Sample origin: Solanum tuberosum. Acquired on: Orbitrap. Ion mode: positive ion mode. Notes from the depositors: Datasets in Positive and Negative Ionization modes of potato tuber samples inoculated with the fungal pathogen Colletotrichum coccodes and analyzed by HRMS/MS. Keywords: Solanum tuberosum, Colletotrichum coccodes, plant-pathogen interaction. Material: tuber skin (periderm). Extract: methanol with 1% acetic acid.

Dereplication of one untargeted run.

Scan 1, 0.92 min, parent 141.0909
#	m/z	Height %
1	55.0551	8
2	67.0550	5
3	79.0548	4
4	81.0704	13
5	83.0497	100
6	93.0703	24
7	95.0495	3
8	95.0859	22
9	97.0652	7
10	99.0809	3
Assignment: Composition C8H13O2+; not identified further. Estimated probability 0.99.
Fragment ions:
  97.0652 C6H9O+ loss of C2H4O
  95.0859 C7H11+ loss of CH2O2
  93.0703 C7H9+ loss of CH4O2
  83.0497 C5H7O+ loss of C3H6O
  81.0704 C6H9+ loss of C2H4O2
  67.0550 C5H7+ loss of C3H6O2
  55.0551 C4H7+ loss of C4H6O2

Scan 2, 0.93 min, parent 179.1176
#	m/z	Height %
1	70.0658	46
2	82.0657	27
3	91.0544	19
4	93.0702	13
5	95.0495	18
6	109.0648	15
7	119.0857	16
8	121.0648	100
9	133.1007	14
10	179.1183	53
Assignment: Composition C10H15N2O+; not identified further. Estimated probability 0.94.
Fragment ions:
  179.1183 C10H15N2O+ precursor
  121.0648 C8H9O+ loss of C2H6N2
  119.0857 C9H11+ loss of CH4N2O
  109.0648 C7H9O+ loss of C3H6N2
  95.0495 C6H7O+ loss of C4H8N2
  93.0702 C7H9+ loss of C3H6N2O
  91.0544 C7H7+ loss of C3H8N2O
  82.0657 C5H8N+ loss of C5H7NO
  70.0658 C4H8N+

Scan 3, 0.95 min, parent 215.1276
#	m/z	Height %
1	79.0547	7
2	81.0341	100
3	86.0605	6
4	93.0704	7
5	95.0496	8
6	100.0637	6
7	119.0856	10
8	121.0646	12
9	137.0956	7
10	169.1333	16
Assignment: Ion C11H19O4+, likely [M+H]+ of C11H18O4; structure open. Estimated probability 0.92.
Fragment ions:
  137.0956 C9H13O+ loss of C2H6O3
  121.0646 C8H9O+ loss of C3H10O3
  119.0856 C9H11+ loss of C2H8O4
  95.0496 C6H7O+
  93.0704 C7H9+
  81.0341 C5H5O+
  79.0547 C6H7+

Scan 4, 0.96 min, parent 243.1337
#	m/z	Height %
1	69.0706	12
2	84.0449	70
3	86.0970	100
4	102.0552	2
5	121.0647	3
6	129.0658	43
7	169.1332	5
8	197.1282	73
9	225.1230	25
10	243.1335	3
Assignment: Ion C11H19N2O4+, likely [M+H]+ of C11H18N2O4; structure open. Likely class: Carboxylic acids and derivatives. Estimated probability 0.84.
Fragment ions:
  243.1335 C11H19N2O4+ precursor
  225.1230 C11H17N2O3+ loss of H2O
  197.1282 C10H17N2O2+ loss of CH2O2
  169.1332 C9H17N2O+ loss of C2H2O3
  129.0658 C5H9N2O2+
  86.0970 C5H12N+
  84.0449 C4H6NO+
  69.0706 C5H9+
Possible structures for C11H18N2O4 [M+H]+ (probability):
  3-(5-butan-2-yl-3,6-dioxopiperazin-2-yl)propanoic acid, CCC(C)C1NC(=O)C(CCC(=O)O)NC1=O: 7%
  PyroglutamylIsoleucine, CCC(C)C(NC(=O)C1CCC(=O)N1)C(=O)O: 6%
  Pyroglutamylleucine, CC(C)CC(NC(=O)C1CCC(=O)N1)C(=O)O: 5%
  something else: 82%

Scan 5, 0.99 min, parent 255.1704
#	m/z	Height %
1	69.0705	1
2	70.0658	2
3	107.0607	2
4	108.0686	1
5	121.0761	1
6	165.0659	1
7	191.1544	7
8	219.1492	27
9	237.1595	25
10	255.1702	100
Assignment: Ion C13H23N2O3+, likely [M+H]+ of C13H22N2O3; structure open. Estimated probability 0.72.
Fragment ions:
  255.1702 C13H23N2O3+ precursor
  237.1595 C13H21N2O2+ loss of H2O
  219.1492 C13H19N2O+ loss of 2 H2O
  191.1544 C12H19N2+ loss of CH2O2 + H2O
  107.0607 C6H7N2+
  70.0658 C4H8N+
  69.0705 C5H9+
Possible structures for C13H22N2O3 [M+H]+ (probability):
  O=C(O)CCCCCCCCC(O)c1cnc[nH]1 (in silico): 11%
  something else: 89%

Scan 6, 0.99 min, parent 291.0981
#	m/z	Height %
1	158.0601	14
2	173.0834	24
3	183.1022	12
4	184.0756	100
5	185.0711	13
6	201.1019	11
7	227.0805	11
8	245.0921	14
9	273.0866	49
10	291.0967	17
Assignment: Best formula C14H14N2O5 as [M+H]+; not identified further.
Fragment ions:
  291.0967 C14H15N2O5+ precursor
  273.0866 C14H13N2O4+ loss of H2O
  245.0921 C13H13N2O3+ loss of CH2O2
  227.0805 C10H13NO5+•
  201.1019 C12H13N2O+ loss of C2H2O4
  185.0711 C11H9N2O+
  184.0756 C12H10NO+
  173.0834 C11H11NO+•
  158.0601 C10H8NO+

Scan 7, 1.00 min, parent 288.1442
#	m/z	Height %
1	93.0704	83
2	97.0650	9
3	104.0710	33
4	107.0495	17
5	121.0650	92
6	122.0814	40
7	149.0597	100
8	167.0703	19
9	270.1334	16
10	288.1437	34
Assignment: Composition C13H22NO6+; not identified further. Estimated probability 1.00.
Fragment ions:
  288.1437 C13H22NO6+ precursor
  270.1334 C13H20NO5+ loss of H2O
  167.0703 C9H11O3+
  149.0597 C9H9O2+
  122.0814 C4H12NO3+
  121.0650 C8H9O+
  107.0495 C7H7O+
  104.0710 C4H10NO2+
  97.0650 C6H9O+
  93.0704 C7H9+

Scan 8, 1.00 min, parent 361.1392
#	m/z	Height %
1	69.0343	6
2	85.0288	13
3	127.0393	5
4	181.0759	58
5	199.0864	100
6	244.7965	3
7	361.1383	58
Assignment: Composition C18H21N2O6+; not identified further. Estimated probability 0.98.
Fragment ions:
  361.1383 C18H21N2O6+ precursor
  199.0864 C12H11N2O+
  181.0759 C12H9N2+
  127.0393 C6H7O3+
  85.0288 C4H5O2+
  69.0343 C4H5O+
